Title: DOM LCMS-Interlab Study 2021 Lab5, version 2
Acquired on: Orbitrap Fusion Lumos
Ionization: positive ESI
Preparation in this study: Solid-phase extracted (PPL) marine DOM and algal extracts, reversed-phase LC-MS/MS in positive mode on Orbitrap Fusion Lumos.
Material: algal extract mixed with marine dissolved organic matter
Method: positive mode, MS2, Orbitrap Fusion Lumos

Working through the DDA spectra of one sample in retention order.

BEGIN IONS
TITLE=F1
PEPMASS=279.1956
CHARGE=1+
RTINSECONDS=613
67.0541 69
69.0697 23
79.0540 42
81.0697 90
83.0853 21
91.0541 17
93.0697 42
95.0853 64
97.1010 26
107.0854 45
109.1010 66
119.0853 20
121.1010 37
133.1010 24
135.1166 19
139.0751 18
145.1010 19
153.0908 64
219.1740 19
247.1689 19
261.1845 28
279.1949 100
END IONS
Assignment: Ion formula C17H27O3+; adduct and structure open.
Assigned peaks: 67.0541 C5H7+; 69.0697 C5H9+; 79.0540 C6H7+; 81.0697 C6H9+; 83.0853 C6H11+; 91.0541 C7H7+; 93.0697 C7H9+; 95.0853 C7H11+; 97.1010 C7H13+; 107.0854 C8H11+; 109.1010 C8H13+; 119.0853 C9H11+; 121.1010 C9H13+; 133.1010 C10H13+; 135.1166 C10H15+; 139.0751 C8H11O2+; 145.1010 C11H13+; 153.0908 C9H13O2+; 219.1740 C15H23O+ (C2H4O2 lost); 247.1689 C16H23O2+ (CH4O lost); 261.1845 C17H25O2+ (H2O lost); 279.1949 precursor

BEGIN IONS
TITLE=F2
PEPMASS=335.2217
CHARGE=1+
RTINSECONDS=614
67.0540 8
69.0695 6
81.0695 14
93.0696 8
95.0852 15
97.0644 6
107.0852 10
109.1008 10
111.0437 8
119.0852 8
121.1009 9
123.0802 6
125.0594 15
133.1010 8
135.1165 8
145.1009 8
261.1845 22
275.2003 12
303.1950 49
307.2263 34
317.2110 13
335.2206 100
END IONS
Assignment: Ion formula C20H31O4+; adduct and structure open.
Assigned peaks: 67.0540 C5H7+; 69.0695 C5H9+; 81.0695 C6H9+; 93.0696 C7H9+; 95.0852 C7H11+; 97.0644 C6H9O+; 107.0852 C8H11+; 109.1008 C8H13+; 111.0437 C6H7O2+; 119.0852 C9H11+; 121.1009 C9H13+; 123.0802 C8H11O+; 125.0594 C7H9O2+; 133.1010 C10H13+; 135.1165 C10H15+; 145.1009 C11H13+; 261.1845 C17H25O2+ (C3H6O2 lost); 275.2003 C18H27O2+ (C2H4O2 lost); 303.1950 C19H27O3+ (CH4O lost); 307.2263 C19H31O3+ (CO lost); 317.2110 C20H29O3+ (H2O lost); 335.2206 precursor

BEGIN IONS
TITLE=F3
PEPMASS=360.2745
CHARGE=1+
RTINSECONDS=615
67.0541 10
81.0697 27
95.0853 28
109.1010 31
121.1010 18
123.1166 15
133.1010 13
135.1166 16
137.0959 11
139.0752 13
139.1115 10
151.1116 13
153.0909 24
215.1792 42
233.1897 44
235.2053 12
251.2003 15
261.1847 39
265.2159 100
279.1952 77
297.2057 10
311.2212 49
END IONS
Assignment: Ion formula C19H38NO5+; adduct and structure open.
Assigned peaks: 67.0541 C5H7+; 81.0697 C6H9+; 95.0853 C7H11+; 109.1010 C8H13+; 121.1010 C9H13+; 123.1166 C9H15+; 133.1010 C10H13+; 135.1166 C10H15+; 137.0959 C9H13O+; 139.0752 C8H11O2+; 139.1115 C9H15O+; 151.1116 C10H15O+; 153.0909 C9H13O2+; 215.1792 C16H23+; 233.1897 C16H25O+; 235.2053 C16H27O+; 251.2003 C16H27O2+; 261.1847 C17H25O2+ (C2H13NO3 lost); 265.2159 C17H29O2+ (C2H9NO3 lost); 279.1952 C17H27O3+ (C2H11NO2 lost); 297.2057 C17H29O4+ (C2H9NO lost); 311.2212 C18H31O4+ (CH7NO lost)

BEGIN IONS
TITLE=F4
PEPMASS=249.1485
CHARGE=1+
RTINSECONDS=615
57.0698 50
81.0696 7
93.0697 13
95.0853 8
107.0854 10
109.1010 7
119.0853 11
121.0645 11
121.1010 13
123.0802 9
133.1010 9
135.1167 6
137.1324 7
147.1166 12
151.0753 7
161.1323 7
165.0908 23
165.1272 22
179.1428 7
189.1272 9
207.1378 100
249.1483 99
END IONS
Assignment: Ion formula C15H21O3+; adduct and structure open.
Assigned peaks: 57.0698 C4H9+; 81.0696 C6H9+; 93.0697 C7H9+; 95.0853 C7H11+; 107.0854 C8H11+; 109.1010 C8H13+; 119.0853 C9H11+; 121.0645 C8H9O+; 121.1010 C9H13+; 123.0802 C8H11O+; 133.1010 C10H13+; 135.1167 C10H15+; 137.1324 C10H17+; 147.1166 C11H15+; 151.0753 C9H11O2+ (C6H10O lost); 161.1323 C12H17+ (C3H4O3 lost); 165.0908 C10H13O2+ (C5H8O lost); 165.1272 C11H17O+ (C4H4O2 lost); 179.1428 C12H19O+ (C3H2O2 lost); 189.1272 C13H17O+ (C2H4O2 lost); 207.1378 C13H19O2+ (C2H2O lost); 249.1483 precursor

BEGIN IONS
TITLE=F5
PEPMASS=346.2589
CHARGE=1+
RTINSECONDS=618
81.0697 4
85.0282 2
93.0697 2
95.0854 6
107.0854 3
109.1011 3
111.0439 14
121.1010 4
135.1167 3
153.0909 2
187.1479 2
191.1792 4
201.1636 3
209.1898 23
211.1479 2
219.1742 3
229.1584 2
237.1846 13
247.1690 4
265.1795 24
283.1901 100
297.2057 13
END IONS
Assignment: Ion C18H36NO5+, likely [M+NH4]+ of C18H32O5; structure open.
Assigned peaks: 95.0854 C7H11+; 111.0439 C6H7O2+; 209.1898 C14H25O+; 237.1846 C15H25O2+; 265.1795 C16H25O3+ (C2H11NO2 lost); 283.1901 C16H27O4+ (C2H9NO lost); 297.2057 C17H29O4+ (CH7NO lost)

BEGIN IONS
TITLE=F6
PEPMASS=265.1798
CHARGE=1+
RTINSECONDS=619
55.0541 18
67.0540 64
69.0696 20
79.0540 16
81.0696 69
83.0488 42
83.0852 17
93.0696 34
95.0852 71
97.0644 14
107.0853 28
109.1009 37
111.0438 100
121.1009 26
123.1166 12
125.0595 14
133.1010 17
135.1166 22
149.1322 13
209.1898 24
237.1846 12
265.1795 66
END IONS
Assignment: Ion formula C16H25O3+; adduct and structure open.
Assigned peaks: 55.0541 C4H7+; 67.0540 C5H7+; 69.0696 C5H9+; 79.0540 C6H7+; 81.0696 C6H9+; 83.0488 C5H7O+; 83.0852 C6H11+; 93.0696 C7H9+; 95.0852 C7H11+; 97.0644 C6H9O+; 107.0853 C8H11+; 109.1009 C8H13+; 111.0438 C6H7O2+; 121.1009 C9H13+; 123.1166 C9H15+; 125.0595 C7H9O2+; 133.1010 C10H13+; 135.1166 C10H15+; 149.1322 C11H17+; 209.1898 C14H25O+ (C2O2 lost); 237.1846 C15H25O2+ (CO lost); 265.1795 precursor

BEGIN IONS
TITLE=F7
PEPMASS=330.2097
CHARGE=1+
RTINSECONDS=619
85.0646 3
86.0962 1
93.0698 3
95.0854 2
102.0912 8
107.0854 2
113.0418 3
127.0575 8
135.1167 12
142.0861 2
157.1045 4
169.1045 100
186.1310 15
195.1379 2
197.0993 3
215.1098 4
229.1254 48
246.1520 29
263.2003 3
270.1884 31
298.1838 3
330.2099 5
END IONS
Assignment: Ion C17H32NO3S+, likely [M+H]+ of C17H31NO3S; structure open. Class: Carboxylic acids and derivatives.
Assigned peaks: 102.0912 C5H12NO+; 127.0575 C7H11S+; 135.1167 C10H15+; 169.1045 C10H17S+; 186.1310 C10H20NS+; 215.1098 C11H19O2S+; 229.1254 C12H21O2S+; 246.1520 C12H24NO2S+ (C5H8O lost); 270.1884 C15H28NOS+ (C2H4O2 lost); 330.2099 precursor

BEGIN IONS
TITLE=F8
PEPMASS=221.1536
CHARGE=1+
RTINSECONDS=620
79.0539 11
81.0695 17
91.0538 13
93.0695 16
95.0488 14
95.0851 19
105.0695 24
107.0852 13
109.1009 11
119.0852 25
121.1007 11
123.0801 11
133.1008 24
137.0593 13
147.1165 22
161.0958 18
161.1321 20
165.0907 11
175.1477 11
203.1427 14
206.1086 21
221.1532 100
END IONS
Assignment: Ion formula C14H21O2+; adduct and structure open.
Assigned peaks: 79.0539 C6H7+; 81.0695 C6H9+; 91.0538 C7H7+; 93.0695 C7H9+; 95.0488 C6H7O+; 95.0851 C7H11+; 105.0695 C8H9+; 107.0852 C8H11+; 109.1009 C8H13+; 119.0852 C9H11+; 121.1007 C9H13+; 123.0801 C8H11O+ (C6H10O lost); 133.1008 C10H13+ (C4H8O2 lost); 137.0593 C8H9O2+ (C6H12 lost); 147.1165 C11H15+ (C3H6O2 lost); 161.0958 C11H13O+ (C3H8O lost); 161.1321 C12H17+ (C2H4O2 lost); 165.0907 C10H13O2+ (C4H8 lost); 175.1477 C13H19+ (CH2O2 lost); 203.1427 C14H19O+ (H2O lost); 221.1532 precursor

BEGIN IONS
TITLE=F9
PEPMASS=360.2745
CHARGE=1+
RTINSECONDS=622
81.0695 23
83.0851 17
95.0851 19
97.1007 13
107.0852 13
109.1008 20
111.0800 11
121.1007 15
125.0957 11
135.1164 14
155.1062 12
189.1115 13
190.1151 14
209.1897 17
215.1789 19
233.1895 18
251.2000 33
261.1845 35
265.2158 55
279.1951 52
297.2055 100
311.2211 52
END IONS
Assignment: Ion C19H38NO5+, likely [M+NH4]+ of C19H34O5; structure open.
Assigned peaks: 81.0695 C6H9+; 83.0851 C6H11+; 95.0851 C7H11+; 97.1007 C7H13+; 107.0852 C8H11+; 109.1008 C8H13+; 111.0800 C7H11O+; 121.1007 C9H13+; 125.0957 C8H13O+; 135.1164 C10H15+; 155.1062 C9H15O2+; 189.1115 C9H17O4+; 209.1897 C14H25O+; 215.1789 C16H23+; 233.1895 C16H25O+; 251.2000 C16H27O2+; 261.1845 C17H25O2+ (C2H13NO3 lost); 265.2158 C17H29O2+ (C2H9NO3 lost); 279.1951 C17H27O3+ (C2H11NO2 lost); 297.2055 C17H29O4+ (C2H9NO lost); 311.2211 C18H31O4+ (CH7NO lost)

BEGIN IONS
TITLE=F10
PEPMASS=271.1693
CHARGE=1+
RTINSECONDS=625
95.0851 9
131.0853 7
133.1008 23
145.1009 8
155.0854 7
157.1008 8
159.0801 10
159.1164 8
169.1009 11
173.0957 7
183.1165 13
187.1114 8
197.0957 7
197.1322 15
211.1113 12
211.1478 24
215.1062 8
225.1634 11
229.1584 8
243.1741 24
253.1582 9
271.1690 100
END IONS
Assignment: Ion formula C18H23O2+; adduct and structure open.
Assigned peaks: 95.0851 C7H11+; 131.0853 C10H11+; 133.1008 C10H13+; 145.1009 C11H13+; 155.0854 C12H11+; 157.1008 C12H13+; 159.0801 C11H11O+; 159.1164 C12H15+; 169.1009 C13H13+; 173.0957 C12H13O+ (C6H10O lost); 183.1165 C14H15+ (C4H8O2 lost); 187.1114 C13H15O+ (C5H8O lost); 197.0957 C14H13O+ (C4H10O lost); 197.1322 C15H17+ (C3H6O2 lost); 211.1113 C15H15O+ (C3H8O lost); 211.1478 C16H19+ (C2H4O2 lost); 215.1062 C14H15O2+ (C4H8 lost); 225.1634 C17H21+ (CH2O2 lost); 229.1584 C16H21O+ (C2H2O lost); 243.1741 C17H23O+ (CO lost); 253.1582 C18H21O+ (H2O lost); 271.1690 precursor

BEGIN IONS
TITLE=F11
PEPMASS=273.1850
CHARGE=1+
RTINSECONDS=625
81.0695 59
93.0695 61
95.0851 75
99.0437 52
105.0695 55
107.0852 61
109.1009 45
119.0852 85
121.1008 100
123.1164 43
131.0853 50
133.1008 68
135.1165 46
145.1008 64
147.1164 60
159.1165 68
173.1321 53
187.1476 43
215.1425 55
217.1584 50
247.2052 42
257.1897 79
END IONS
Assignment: Ion formula C18H25O2+; adduct and structure open.
Assigned peaks: 81.0695 C6H9+; 93.0695 C7H9+; 95.0851 C7H11+; 99.0437 C5H7O2+; 105.0695 C8H9+; 107.0852 C8H11+; 109.1009 C8H13+; 119.0852 C9H11+; 121.1008 C9H13+; 123.1164 C9H15+; 131.0853 C10H11+; 133.1008 C10H13+; 135.1165 C10H15+; 145.1008 C11H13+; 147.1164 C11H15+; 159.1165 C12H15+; 173.1321 C13H17+; 187.1476 C14H19+ (C4H6O2 lost); 215.1425 C15H19O+ (C3H6O lost); 217.1584 C15H21O+ (C3H4O lost)

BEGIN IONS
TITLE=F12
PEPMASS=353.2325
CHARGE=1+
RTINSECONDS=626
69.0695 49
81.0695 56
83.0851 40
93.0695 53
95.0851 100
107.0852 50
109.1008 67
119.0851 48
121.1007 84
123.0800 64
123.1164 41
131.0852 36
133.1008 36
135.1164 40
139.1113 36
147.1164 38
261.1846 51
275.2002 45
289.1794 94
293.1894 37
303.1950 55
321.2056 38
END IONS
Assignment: Ion formula C20H33O5+; adduct and structure open.
Assigned peaks: 69.0695 C5H9+; 81.0695 C6H9+; 83.0851 C6H11+; 93.0695 C7H9+; 95.0851 C7H11+; 107.0852 C8H11+; 109.1008 C8H13+; 119.0851 C9H11+; 121.1007 C9H13+; 123.0800 C8H11O+; 123.1164 C9H15+; 131.0852 C10H11+; 133.1008 C10H13+; 135.1164 C10H15+; 139.1113 C9H15O+; 147.1164 C11H15+; 261.1846 C17H25O2+ (C3H8O3 lost); 275.2002 C18H27O2+ (C2H6O3 lost); 289.1794 C18H25O3+ (C2H8O2 lost); 303.1950 C19H27O3+ (CH6O2 lost); 321.2056 C19H29O4+ (CH4O lost)
